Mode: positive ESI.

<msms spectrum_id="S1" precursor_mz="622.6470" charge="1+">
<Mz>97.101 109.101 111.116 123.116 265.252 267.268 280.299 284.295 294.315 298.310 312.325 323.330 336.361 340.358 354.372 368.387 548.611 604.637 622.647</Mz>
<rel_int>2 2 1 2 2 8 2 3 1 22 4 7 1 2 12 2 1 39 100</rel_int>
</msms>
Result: C41H84NO2+; most likely C41H83NO2 as [M+H]+. No structure assigned. Eluted at 67.5 min.
Fragment ions: 97.101 C7H13+; 109.101 C8H13+; 123.116 C9H15+; 265.252 C18H33O+; 267.268 C18H35O+; 280.299 C19H38N+; 284.295 C18H38NO+; 298.310 C19H40NO+; 312.325 C20H42NO+; 323.330 C22H43O+; 340.358 C22H46NO+; 354.372 C23H48NO+; 368.387 C24H50NO+; 604.637 C41H82NO+ (loss of H2O); 622.647 C41H84NO2+ precursor

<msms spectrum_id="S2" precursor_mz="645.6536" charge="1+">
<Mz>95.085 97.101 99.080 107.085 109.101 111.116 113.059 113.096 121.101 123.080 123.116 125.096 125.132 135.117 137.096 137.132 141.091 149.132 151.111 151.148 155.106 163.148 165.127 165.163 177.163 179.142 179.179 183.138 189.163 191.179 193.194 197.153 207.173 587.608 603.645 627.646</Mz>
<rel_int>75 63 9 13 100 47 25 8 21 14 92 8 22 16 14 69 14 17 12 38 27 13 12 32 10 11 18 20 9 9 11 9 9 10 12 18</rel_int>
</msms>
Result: Best ion formula, uncertain: C44H85O2+. Eluted at 68.0 min.
Fragment ions: 95.085 C7H11+; 97.101 C7H13+; 99.080 C6H11O+; 107.085 C8H11+; 109.101 C8H13+; 111.116 C8H15+; 113.059 C6H9O2+; 113.096 C7H13O+; 121.101 C9H13+; 123.080 C8H11O+; 123.116 C9H15+; 125.096 C8H13O+; 125.132 C9H17+; 135.117 C10H15+; 137.096 C9H13O+; 137.132 C10H17+; 141.091 C8H13O2+; 149.132 C11H17+; 151.111 C10H15O+; 151.148 C11H19+; 155.106 C9H15O2+; 163.148 C12H19+; 165.127 C11H17O+; 165.163 C12H21+; 177.163 C13H21+; 179.142 C12H19O+; 179.179 C13H23+; 183.138 C11H19O2+; 189.163 C14H21+; 191.179 C14H23+; 193.194 C14H25+; 197.153 C12H21O2+; 207.173 C14H23O+; 587.608 C41H79O+ (loss of C3H6O); 603.645 C42H83O+ (loss of C2H2O)

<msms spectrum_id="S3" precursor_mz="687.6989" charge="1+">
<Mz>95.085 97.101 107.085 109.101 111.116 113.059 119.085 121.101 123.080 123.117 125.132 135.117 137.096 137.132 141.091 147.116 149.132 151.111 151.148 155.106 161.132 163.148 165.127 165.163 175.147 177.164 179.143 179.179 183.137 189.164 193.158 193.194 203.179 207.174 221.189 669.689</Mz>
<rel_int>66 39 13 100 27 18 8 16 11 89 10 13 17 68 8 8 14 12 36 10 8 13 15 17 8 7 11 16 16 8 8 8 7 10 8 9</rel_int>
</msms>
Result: Level 4: C47H91O2+. Eluted at 69.7 min.
Fragment ions: 95.085 C7H11+; 97.101 C7H13+; 107.085 C8H11+; 109.101 C8H13+; 111.116 C8H15+; 113.059 C6H9O2+; 119.085 C9H11+; 121.101 C9H13+; 123.080 C8H11O+; 123.117 C9H15+; 125.132 C9H17+; 135.117 C10H15+; 137.096 C9H13O+; 137.132 C10H17+; 141.091 C8H13O2+; 147.116 C11H15+; 149.132 C11H17+; 151.111 C10H15O+; 151.148 C11H19+; 155.106 C9H15O2+; 161.132 C12H17+; 163.148 C12H19+; 165.127 C11H17O+; 165.163 C12H21+; 175.147 C13H19+; 177.164 C13H21+; 179.143 C12H19O+; 179.179 C13H23+; 183.137 C11H19O2+; 189.164 C14H21+; 193.158 C13H21O+; 193.194 C14H25+; 203.179 C15H23+; 207.174 C14H23O+; 221.189 C15H25O+; 669.689 C47H89O+ (loss of H2O)

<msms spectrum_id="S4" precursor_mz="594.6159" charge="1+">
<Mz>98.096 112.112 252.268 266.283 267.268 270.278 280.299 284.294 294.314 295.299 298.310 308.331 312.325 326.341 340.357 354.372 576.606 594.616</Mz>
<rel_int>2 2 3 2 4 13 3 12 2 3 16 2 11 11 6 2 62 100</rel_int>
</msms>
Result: C39H80NO2+; most likely C39H79NO2 as [M+H]+. No structure assigned. Eluted at 65.8 min.
Fragment ions: 252.268 C17H34N+; 267.268 C18H35O+; 270.278 C17H36NO+; 280.299 C19H38N+; 284.294 C18H38NO+; 295.299 C20H39O+; 298.310 C19H40NO+; 312.325 C20H42NO+; 326.341 C21H44NO+; 340.357 C22H46NO+; 576.606 C39H78NO+ (loss of H2O); 594.616 C39H80NO2+ precursor

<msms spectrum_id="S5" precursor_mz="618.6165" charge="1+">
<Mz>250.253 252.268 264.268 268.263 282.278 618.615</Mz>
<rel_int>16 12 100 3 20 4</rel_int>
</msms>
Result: ceramide; Cer 18:1;O2/23:0; C41H81NO3; [M+H-H2O]+. Eluted at 65.7 min.
Fragment ions: 250.253 C17H32N+; 252.268 C17H34N+; 264.268 C18H34N+; 282.278 C18H36NO+; 618.615 C41H80NO2+ precursor

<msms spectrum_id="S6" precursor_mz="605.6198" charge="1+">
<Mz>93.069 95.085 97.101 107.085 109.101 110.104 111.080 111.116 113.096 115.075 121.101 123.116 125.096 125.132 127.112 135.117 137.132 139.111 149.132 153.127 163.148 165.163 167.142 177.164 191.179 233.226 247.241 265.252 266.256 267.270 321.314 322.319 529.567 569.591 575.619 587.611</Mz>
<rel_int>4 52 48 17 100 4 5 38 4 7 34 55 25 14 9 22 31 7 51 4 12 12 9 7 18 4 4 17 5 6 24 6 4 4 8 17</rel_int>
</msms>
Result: C41H81O2+; most likely C41H80O2 as [M+H]+. No structure assigned. Eluted at 67.1 min.
Fragment ions: 93.069 C7H9+; 95.085 C7H11+; 97.101 C7H13+; 107.085 C8H11+; 109.101 C8H13+; 111.080 C7H11O+; 111.116 C8H15+; 115.075 C6H11O2+; 121.101 C9H13+; 123.116 C9H15+; 125.096 C8H13O+; 125.132 C9H17+; 127.112 C8H15O+; 135.117 C10H15+; 137.132 C10H17+; 139.111 C9H15O+; 149.132 C11H17+; 163.148 C12H19+; 165.163 C12H21+; 167.142 C11H19O+; 177.164 C13H21+; 191.179 C14H23+; 233.226 C17H29+; 265.252 C18H33O+; 321.314 C22H41O+; 587.611 C41H79O+ (loss of H2O)

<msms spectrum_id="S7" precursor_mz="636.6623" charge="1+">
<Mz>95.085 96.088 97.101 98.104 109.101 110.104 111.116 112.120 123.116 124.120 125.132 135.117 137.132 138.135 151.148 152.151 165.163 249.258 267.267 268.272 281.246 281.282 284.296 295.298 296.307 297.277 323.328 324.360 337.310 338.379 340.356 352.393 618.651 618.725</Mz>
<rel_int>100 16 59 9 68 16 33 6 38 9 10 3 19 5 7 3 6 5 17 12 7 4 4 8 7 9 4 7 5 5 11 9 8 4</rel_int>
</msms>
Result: The ion is C42H86NO2+. Eluted at 67.6 min.
Fragment ions: 95.085 C7H11+; 97.101 C7H13+; 109.101 C8H13+; 111.116 C8H15+; 123.116 C9H15+; 125.132 C9H17+; 137.132 C10H17+; 151.148 C11H19+; 165.163 C12H21+; 249.258 C18H33+; 267.267 C18H35O+; 281.246 C18H33O2+; 281.282 C19H37O+; 295.298 C20H39O+; 297.277 C19H37O2+; 324.360 C22H46N+; 337.310 C22H41O2+; 340.356 C22H46NO+; 352.393 C24H50N+; 618.651 C42H84NO+ (loss of H2O)

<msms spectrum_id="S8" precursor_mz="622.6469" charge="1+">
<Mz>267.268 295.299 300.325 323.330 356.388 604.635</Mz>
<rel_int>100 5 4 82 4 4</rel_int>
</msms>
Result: Best ion formula, uncertain: C41H84NO2+. Eluted at 68.5 min.
Fragment ions: 267.268 C18H35O+; 295.299 C20H39O+; 323.330 C22H43O+; 356.388 C23H50NO+; 604.635 C41H82NO+ (loss of H2O)

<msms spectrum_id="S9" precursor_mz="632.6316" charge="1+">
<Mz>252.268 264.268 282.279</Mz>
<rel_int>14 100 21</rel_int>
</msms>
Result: Level 3: Cer 18:1;O2/24:0 | C42H83NO3 | [M+H-H2O]+. Eluted at 66.5 min.
Fragment ions: 252.268 C17H34N+; 264.268 C18H34N+; 282.279 C18H36NO+

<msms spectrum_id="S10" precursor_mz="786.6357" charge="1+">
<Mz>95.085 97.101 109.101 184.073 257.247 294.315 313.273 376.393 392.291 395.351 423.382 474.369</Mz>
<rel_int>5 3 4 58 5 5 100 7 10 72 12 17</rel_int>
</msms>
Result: The ion is C45H89NO7P+. Eluted at 65.5 min.
Fragment ions: 95.085 C7H11+; 184.073 C5H15NO4P+; 257.247 C16H33O2+; 294.315 C20H40N+; 313.273 C19H37O3+; 376.393 C26H50N+; 392.291 C20H43NO4P+; 395.351 C25H47O3+; 423.382 C27H51O3+; 474.369 C26H53NO4P+

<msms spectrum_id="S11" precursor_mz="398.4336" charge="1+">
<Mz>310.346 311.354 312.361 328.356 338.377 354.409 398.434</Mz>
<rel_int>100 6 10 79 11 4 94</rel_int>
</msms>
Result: The ion is C26H56NO+. Eluted at 67.2 min.
Fragment ions: 310.346 C21H44N+ (loss of C5H12O); 312.361 C21H46N+ (loss of C5H10O); 328.356 C21H46NO+ (loss of C5H10); 338.377 C23H48N+ (loss of C3H8O); 398.434 C26H56NO+ precursor

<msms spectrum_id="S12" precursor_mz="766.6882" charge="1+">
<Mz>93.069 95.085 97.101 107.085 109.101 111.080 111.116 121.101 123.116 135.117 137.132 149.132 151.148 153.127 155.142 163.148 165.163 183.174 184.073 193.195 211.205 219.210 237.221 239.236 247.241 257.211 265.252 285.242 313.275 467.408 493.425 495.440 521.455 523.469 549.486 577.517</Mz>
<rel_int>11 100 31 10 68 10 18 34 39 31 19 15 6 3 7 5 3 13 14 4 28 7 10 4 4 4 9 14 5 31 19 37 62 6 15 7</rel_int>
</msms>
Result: Level 3: TG 44:1 | C47H88O6 | [M+NH4]+. Eluted at 69.6 min.
Fragment ions: 93.069 C7H9+; 95.085 C7H11+; 97.101 C7H13+; 107.085 C8H11+; 109.101 C8H13+; 111.080 C7H11O+; 111.116 C8H15+; 121.101 C9H13+; 123.116 C9H15+; 135.117 C10H15+; 137.132 C10H17+; 149.132 C11H17+; 151.148 C11H19+; 155.142 C10H19O+; 163.148 C12H19+; 183.174 C12H23O+; 193.195 C14H25+; 211.205 C14H27O+; 219.210 C16H27+; 237.221 C16H29O+; 247.241 C18H31+; 257.211 C15H29O3+; 265.252 C18H33O+; 285.242 C17H33O3+; 467.408 C29H55O4+; 493.425 C31H57O4+; 495.440 C31H59O4+; 521.455 C33H61O4+; 523.469 C33H63O4+; 549.486 C35H65O4+; 577.517 C37H69O4+

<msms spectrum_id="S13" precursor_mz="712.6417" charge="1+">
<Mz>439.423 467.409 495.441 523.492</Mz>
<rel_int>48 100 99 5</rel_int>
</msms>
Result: Lipid: TG 40:0 (C43H82O6, [M+NH4]+). Eluted at 68.2 min.
Fragment ions: 467.409 C29H55O4+; 495.441 C31H59O4+

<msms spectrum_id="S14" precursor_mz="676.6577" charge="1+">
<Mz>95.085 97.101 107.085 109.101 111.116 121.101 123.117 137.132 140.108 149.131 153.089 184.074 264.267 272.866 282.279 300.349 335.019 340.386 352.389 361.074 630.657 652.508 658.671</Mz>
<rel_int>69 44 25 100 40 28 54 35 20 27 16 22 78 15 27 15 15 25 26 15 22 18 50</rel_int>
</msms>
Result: ceramide; Cer 18:1;O2/26:1; C44H85NO3; [M+H]+. Eluted at 66.5 min.
Fragment ions: 95.085 C7H11+; 97.101 C7H13+; 107.085 C8H11+; 109.101 C8H13+; 111.116 C8H15+; 121.101 C9H13+; 123.117 C9H15+; 137.132 C10H17+; 149.131 C11H17+; 264.267 C18H34N+; 282.279 C18H36NO+

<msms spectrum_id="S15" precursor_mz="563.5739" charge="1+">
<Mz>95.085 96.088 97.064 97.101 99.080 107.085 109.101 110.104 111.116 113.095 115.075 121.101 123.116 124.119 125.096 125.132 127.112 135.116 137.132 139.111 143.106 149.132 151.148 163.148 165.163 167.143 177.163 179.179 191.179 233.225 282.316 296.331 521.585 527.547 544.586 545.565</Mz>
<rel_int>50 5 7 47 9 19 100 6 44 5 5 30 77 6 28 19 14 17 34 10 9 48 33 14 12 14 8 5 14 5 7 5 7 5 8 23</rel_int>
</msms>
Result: C38H75O2+; most likely C38H74O2 as [M+H]+. No structure assigned. Eluted at 65.4 min.
Fragment ions: 95.085 C7H11+; 97.064 C6H9O+; 97.101 C7H13+; 99.080 C6H11O+; 107.085 C8H11+; 109.101 C8H13+; 111.116 C8H15+; 113.095 C7H13O+; 115.075 C6H11O2+; 121.101 C9H13+; 123.116 C9H15+; 125.096 C8H13O+; 125.132 C9H17+; 127.112 C8H15O+; 135.116 C10H15+; 137.132 C10H17+; 139.111 C9H15O+; 143.106 C8H15O2+; 149.132 C11H17+; 151.148 C11H19+; 163.148 C12H19+; 165.163 C12H21+; 167.143 C11H19O+; 177.163 C13H21+; 179.179 C13H23+; 191.179 C14H23+; 233.225 C17H29+; 545.565 C38H73O+ (loss of H2O)

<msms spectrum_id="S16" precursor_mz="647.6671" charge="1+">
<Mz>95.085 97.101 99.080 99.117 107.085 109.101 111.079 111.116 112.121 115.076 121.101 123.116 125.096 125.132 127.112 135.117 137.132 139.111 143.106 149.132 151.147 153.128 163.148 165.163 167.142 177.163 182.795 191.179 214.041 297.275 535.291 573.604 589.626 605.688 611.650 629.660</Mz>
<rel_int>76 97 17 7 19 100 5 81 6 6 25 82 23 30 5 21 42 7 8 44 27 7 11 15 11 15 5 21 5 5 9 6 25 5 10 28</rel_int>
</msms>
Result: C44H87O2+; most likely C44H86O2 as [M+H]+. No structure assigned. Eluted at 69.3 min.
Fragment ions: 95.085 C7H11+; 97.101 C7H13+; 99.080 C6H11O+; 99.117 C7H15+; 107.085 C8H11+; 109.101 C8H13+; 111.079 C7H11O+; 111.116 C8H15+; 115.076 C6H11O2+; 121.101 C9H13+; 123.116 C9H15+; 125.096 C8H13O+; 125.132 C9H17+; 127.112 C8H15O+; 135.117 C10H15+; 137.132 C10H17+; 139.111 C9H15O+; 143.106 C8H15O2+; 149.132 C11H17+; 151.147 C11H19+; 163.148 C12H19+; 165.163 C12H21+; 167.142 C11H19O+; 177.163 C13H21+; 191.179 C14H23+; 589.626 C41H81O+ (loss of C3H6O); 611.650 C44H83+ (loss of 2 H2O); 629.660 C44H85O+ (loss of H2O)

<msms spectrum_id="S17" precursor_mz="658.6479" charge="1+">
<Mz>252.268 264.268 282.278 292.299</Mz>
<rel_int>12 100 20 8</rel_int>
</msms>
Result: [M+H-H2O]+ of Cer 18:1;O2/26:1, C44H85NO3 (rule-based lipid annotation). Eluted at 66.5 min.
Fragment ions: 252.268 C17H34N+; 264.268 C18H34N+; 282.278 C18H36NO+; 292.299 C20H38N+

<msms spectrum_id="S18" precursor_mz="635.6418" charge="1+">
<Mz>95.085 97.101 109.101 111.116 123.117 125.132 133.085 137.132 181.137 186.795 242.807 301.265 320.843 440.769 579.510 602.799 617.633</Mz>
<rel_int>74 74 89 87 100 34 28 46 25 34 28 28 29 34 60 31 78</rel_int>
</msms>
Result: The ion is C41H83N2O2+. This ion alone may not settle the call. Eluted at 65.8 min.
Fragment ions: 95.085 C7H11+; 97.101 C7H13+; 109.101 C8H13+; 111.116 C8H15+; 123.117 C9H15+; 125.132 C9H17+; 137.132 C10H17+; 617.633 C41H81N2O+ (loss of H2O)

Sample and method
Organism or sample type: Homo sapiens
Instrument: LTQ Orbitrap Velos
Extract: MPLEx chloroform phase (lipids)
Method: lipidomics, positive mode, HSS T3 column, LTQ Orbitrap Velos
Time: 12 h
Treatment: icMERS-CoV infection
Material: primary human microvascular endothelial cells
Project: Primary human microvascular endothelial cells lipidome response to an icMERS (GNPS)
